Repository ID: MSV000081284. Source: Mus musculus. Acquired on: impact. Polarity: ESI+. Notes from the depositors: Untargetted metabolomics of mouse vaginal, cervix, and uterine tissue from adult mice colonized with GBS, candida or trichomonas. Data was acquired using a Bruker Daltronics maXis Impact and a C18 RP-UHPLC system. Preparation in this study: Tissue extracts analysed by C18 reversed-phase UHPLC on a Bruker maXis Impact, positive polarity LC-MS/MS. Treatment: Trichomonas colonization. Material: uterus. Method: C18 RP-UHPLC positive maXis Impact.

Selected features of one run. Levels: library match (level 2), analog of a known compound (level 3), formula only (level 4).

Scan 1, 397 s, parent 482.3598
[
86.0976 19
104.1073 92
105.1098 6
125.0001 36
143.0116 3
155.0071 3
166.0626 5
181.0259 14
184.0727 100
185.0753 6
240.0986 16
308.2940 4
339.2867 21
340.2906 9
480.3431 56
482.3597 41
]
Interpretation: C24H52NO6P, [M+H]+: LPC O-16:0 or an isomer (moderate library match). The spectrum gives chain length, not branching or attachment site.
Peak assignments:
86.0976 = C5H12N+
104.1073 = C5H14NO+
125.0001 = C2H6O4P+
166.0626 = C5H13NO3P+
184.0727 = C5H15NO4P+
482.3597 = precursor

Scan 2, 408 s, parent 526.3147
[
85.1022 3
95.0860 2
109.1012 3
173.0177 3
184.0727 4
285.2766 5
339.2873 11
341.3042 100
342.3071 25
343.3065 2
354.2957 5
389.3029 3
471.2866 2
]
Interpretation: Ion formula C24H49NO9P+; adduct and structure open. Confidence 1.00.
Peak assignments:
339.2873 = C21H39O3+
341.3042 = C21H41O3+

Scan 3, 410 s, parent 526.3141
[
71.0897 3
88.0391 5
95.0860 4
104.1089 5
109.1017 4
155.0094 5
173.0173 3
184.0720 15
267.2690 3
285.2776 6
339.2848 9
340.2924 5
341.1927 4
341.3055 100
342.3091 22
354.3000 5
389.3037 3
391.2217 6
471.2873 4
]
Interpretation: Ion formula C24H49NO9P+; adduct and structure open. Confidence 1.00.
Peak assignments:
88.0391 = C3H6NO2+
184.0720 = C9H12O4+•
285.2776 = C18H37O2+
341.3055 = C21H41O3+
354.3000 = C21H40NO3+

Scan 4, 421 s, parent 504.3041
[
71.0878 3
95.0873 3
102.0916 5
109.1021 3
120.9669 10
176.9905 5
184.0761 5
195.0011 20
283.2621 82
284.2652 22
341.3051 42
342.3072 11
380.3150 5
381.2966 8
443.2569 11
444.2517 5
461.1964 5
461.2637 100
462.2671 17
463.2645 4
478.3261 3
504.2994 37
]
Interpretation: C23H48NO7P, [M+Na]+: LPE 18:0 or an isomer (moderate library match). Branching and the place of the chain on the backbone are not determined.
Peak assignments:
109.1021 = C8H13+
341.3051 = C21H41O3+
381.2966 = C21H42NaO4+
443.2569 = C21H41NaO6P+ (C2H7NO lost)
461.2637 = C21H43NaO7P+ (C2H5N lost)

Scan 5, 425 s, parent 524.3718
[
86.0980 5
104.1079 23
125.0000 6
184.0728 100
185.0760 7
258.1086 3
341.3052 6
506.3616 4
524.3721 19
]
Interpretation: Lipid: LPC 18:0 (C26H54NO7P, [M+H]+). Branching and the place of the chain on the backbone are not determined.
Peak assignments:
104.1079 = C5H14NO+
125.0000 = C2H6O4P+
184.0728 = C5H15NO4P+
341.3052 = C21H41O3+
524.3721 = precursor

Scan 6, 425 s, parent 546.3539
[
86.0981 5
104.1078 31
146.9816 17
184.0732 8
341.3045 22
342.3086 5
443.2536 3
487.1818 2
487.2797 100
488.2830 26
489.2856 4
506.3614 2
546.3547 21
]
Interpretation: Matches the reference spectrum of LPC 18:0: C26H54NO7P, ion [M+Na]+. Branching and the place of the chain on the backbone are not determined.
Peak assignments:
104.1078 = C5H14NO+
146.9816 = C2H5NaO4P+
341.3045 = C21H41O3+
487.2797 = C23H45NaO7P+ (C3H9N lost)
546.3547 = precursor

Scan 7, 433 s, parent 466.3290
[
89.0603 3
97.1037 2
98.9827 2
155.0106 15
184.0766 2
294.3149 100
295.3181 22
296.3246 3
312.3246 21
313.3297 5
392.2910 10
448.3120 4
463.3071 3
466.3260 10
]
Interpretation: Likely formula C23H48NO6P ([M+H]+, ion C23H49NO6P+). Likely class: Glycerophospholipids. Confidence 0.98.
Structure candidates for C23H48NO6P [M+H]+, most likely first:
CCCCCCCCC=CCCCCCCCCNCCOP(=O)(O)OCC(O)CO (in silico), p=0.09
not listed, p=0.91
Peak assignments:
155.0106 = C3H8O5P+
294.3149 = C20H40N+
312.3246 = C20H42NO+
392.2910 = C20H43NO4P+ (C3H6O2 lost)
466.3260 = precursor

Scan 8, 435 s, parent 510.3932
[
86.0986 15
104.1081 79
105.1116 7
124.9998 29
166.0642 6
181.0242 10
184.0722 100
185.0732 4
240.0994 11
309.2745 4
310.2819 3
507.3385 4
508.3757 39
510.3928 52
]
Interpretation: [M+H]+ of C26H56NO6P. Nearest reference: LPC O-18:0; the fit is partial.
Peak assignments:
104.1081 = C5H14NO+
124.9998 = C2H6O4P+
510.3928 = precursor

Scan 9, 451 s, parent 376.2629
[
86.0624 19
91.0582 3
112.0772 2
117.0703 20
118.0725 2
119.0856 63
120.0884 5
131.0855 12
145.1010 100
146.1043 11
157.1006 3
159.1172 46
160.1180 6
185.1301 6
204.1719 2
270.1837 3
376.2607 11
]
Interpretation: Ion formula C26H34NO+; adduct and structure open. Confidence 0.96.
Peak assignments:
117.0703 = C9H9+
119.0856 = C9H11+
131.0855 = C10H11+
145.1010 = C11H13+
159.1172 = C12H15+
376.2607 = precursor

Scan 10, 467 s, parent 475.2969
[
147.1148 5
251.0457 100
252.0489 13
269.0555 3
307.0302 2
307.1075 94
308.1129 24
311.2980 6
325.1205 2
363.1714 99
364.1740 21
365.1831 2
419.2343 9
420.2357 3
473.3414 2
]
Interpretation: Likely formula C28H43O4P ([M+H]+, ion C28H44O4P+). Confidence 0.90.
Structure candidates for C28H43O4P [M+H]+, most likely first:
bis(2,4-ditert-butylphenyl) hydrogen phosphate, CC(C)(C)c1ccc(OP(=O)(O)Oc2ccc(C(C)(C)C)cc2C(C)(C)C)c(C(C)(C)C)c1, p=0.30
bis(2,6-ditert-butylphenyl) hydrogen phosphate, CC(C)(C)c1cccc(C(C)(C)C)c1OP(=O)(O)Oc1c(C(C)(C)C)cccc1C(C)(C)C, p=0.07
CC(C)(C)CC(C)(C)c1ccc(OP(=O)(O)Oc2ccc(C(C)(C)CC(C)(C)C)cc2)cc1, p=0.04
bis(3,5-ditert-butylphenyl) hydrogen phosphate, CC(C)(C)c1cc(OP(=O)(O)Oc2cc(C(C)(C)C)cc(C(C)(C)C)c2)cc(C(C)(C)C)c1, p=0.03
not listed, p=0.56
Peak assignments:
251.0457 = C12H12O4P+
307.1075 = C16H20O4P+
363.1714 = C20H28O4P+
419.2343 = C24H36O4P+ (C4H8 lost)

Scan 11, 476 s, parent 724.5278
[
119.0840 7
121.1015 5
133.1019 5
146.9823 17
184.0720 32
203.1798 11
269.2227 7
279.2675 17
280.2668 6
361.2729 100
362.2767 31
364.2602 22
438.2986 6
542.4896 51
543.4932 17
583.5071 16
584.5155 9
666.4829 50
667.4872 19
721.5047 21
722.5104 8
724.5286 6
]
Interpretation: Ion formula C41H75NO7P+; adduct and structure open. Likely class: Glycerophospholipids. Confidence 0.99.
Peak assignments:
121.1015 = C9H13+
133.1019 = C10H13+
184.0720 = C9H12O4+•
203.1798 = C15H23+
279.2675 = C19H35O+
361.2729 = C23H37O3+
364.2602 = C18H39NO4P+
438.2986 = C21H45NO6P+
583.5071 = C39H67O3+
584.5155 = C35H71NO3P+
666.4829 = C38H69NO6P+ (C3H6O lost)
724.5286 = precursor

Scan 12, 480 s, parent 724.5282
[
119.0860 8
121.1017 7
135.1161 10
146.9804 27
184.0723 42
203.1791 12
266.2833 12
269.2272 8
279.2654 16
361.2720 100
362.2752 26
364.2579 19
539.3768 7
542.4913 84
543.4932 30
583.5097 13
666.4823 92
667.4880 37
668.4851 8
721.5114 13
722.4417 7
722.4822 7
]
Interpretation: Ion formula C41H75NO7P+; adduct and structure open. Likely class: Glycerophospholipids. Confidence 0.99.
Peak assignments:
119.0860 = C9H11+
121.1017 = C9H13+
135.1161 = C10H15+
184.0723 = C5H15NO4P+
203.1791 = C15H23+
266.2833 = C18H36N+
269.2272 = C20H29+
361.2720 = C23H37O3+
583.5097 = C39H67O3+
666.4823 = C38H69NO6P+ (C3H6O lost)
